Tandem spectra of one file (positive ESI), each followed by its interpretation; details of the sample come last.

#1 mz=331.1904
145.1007:161[C11H13+ (C9H14O4 lost)] 197.1318:160[C15H17+ (C5H10O4 lost)] 211.1110:189[C15H15O+ (C5H12O3 lost)] 211.1474:167[C16H19+ (C4H8O4 lost)] 225.1265:158[C16H17O+ (C4H10O3 lost)] 229.1216:169[C15H17O2+ (C5H10O2 lost)] 239.1423:156[C17H19O+ (C3H8O3 lost)] 257.1527:185[C17H21O2+ (C3H6O2 lost)] 271.1320:232[C17H19O3+ (C3H8O lost)] 271.1684:302[C18H23O2+ (C2H4O2 lost)] 285.1840:206[C19H25O2+ (CH2O2 lost)] 299.1632:222[C19H23O3+ (CH4O lost)] 313.1786:190[C20H25O3+ (H2O lost)] 331.1892:999[C20H27O4+ (precursor)]
Result: Ion formula C20H27O4+; adduct and structure open. Observed at 9.6 min.

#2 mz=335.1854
71.0853:396[C5H11+] 81.0696:331[C6H9+] 83.0488:330[C5H7O+] 95.0853:388[C7H11+] 111.0438:436[C6H7O2+] 119.0852:459[C9H11+] 133.1010:336[C10H13+] 159.1166:324[C12H15+ (C7H12O5 lost)] 173.1322:311[C13H17+ (C6H10O5 lost)] 257.1534:396[C17H21O2+ (C2H6O3 lost)] 275.1640:441[C17H23O3+ (C2H4O2 lost)] 303.1589:500[C18H23O4+ (CH4O lost)] 317.2110:459 335.1843:999[C19H27O5+ (precursor)]
Result: Ion formula C19H27O5+; adduct and structure open. Observed at 9.6 min.

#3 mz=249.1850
69.0698:210[C5H9+ (C11H16O2 lost)] 95.0854:207[C7H11+ (C9H14O2 lost)] 107.0855:248[C8H11+ (C8H14O2 lost)] 119.0855:164[C9H11+ (C7H14O2 lost)] 121.1011:188[C9H13+ (C7H12O2 lost)] 133.1012:275[C10H13+ (C6H12O2 lost)] 147.1168:274[C11H15+ (C5H10O2 lost)] 163.1481:203[C12H19+ (C4H6O2 lost)] 173.1324:190[C13H17+ (C3H8O2 lost)] 189.1637:193[C14H21+ (C2H4O2 lost)] 203.1794:234[C15H23+ (CH2O2 lost)] 213.1637:432[C16H21+ (2 H2O lost)] 231.1741:326[C16H23O+ (H2O lost)] 249.1848:999[C16H25O2+ (precursor)]
Result: Ion formula C16H25O2+; adduct and structure open. Observed at 9.6 min.

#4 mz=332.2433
81.0696:190[C6H9+] 95.0853:230[C7H11+] 109.1010:167[C8H13+] 121.1010:208[C9H13+] 139.0751:203[C8H11O2+ (C9H23NO3 lost)] 163.1479:80[C12H19+ (C5H15NO5 lost)] 187.1479:806[C14H19+ (C3H15NO5 lost)] 189.1636:123[C14H21+ (C3H13NO5 lost)] 205.1586:893[C14H21O+ (C3H13NO4 lost)] 207.1742:99[C14H23O+ (C3H11NO4 lost)] 233.1534:103[C15H21O2+ (C2H13NO3 lost)] 237.1847:999[C15H25O2+ (C2H9NO3 lost)] 251.1641:162[C15H23O3+ (C2H11NO2 lost)] 283.1903:126[C16H27O4+ (CH7NO lost)]
Result: Ion formula C17H34NO5+; adduct and structure open. Observed at 9.6 min.

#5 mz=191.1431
79.0540:83[C6H7+ (C7H12O lost)] 91.0541:105[C7H7+ (C6H12O lost)] 93.0697:176[C7H9+ (C6H10O lost)] 105.0698:95[C8H9+ (C5H10O lost)] 107.0854:140[C8H11+ (C5H8O lost)] 121.1011:111[C9H13+ (C4H6O lost)] 131.0855:177[C10H11+ (C3H8O lost)] 135.0804:870[C9H11O+ (C4H8 lost)] 145.1012:176[C11H13+ (C2H6O lost)] 149.0961:309[C10H13O+ (C3H6 lost)] 149.1325:118[C11H17+ (C2H2O lost)] 163.1118:124[C11H15O+ (C2H4 lost)] 173.1325:142[C13H17+ (H2O lost)] 191.1431:999[C13H19O+ (precursor)]
Result: Ion formula C13H19O+; adduct and structure open. Observed at 9.6 min.

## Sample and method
Instrument: Orbitrap Fusion Lumos
Method: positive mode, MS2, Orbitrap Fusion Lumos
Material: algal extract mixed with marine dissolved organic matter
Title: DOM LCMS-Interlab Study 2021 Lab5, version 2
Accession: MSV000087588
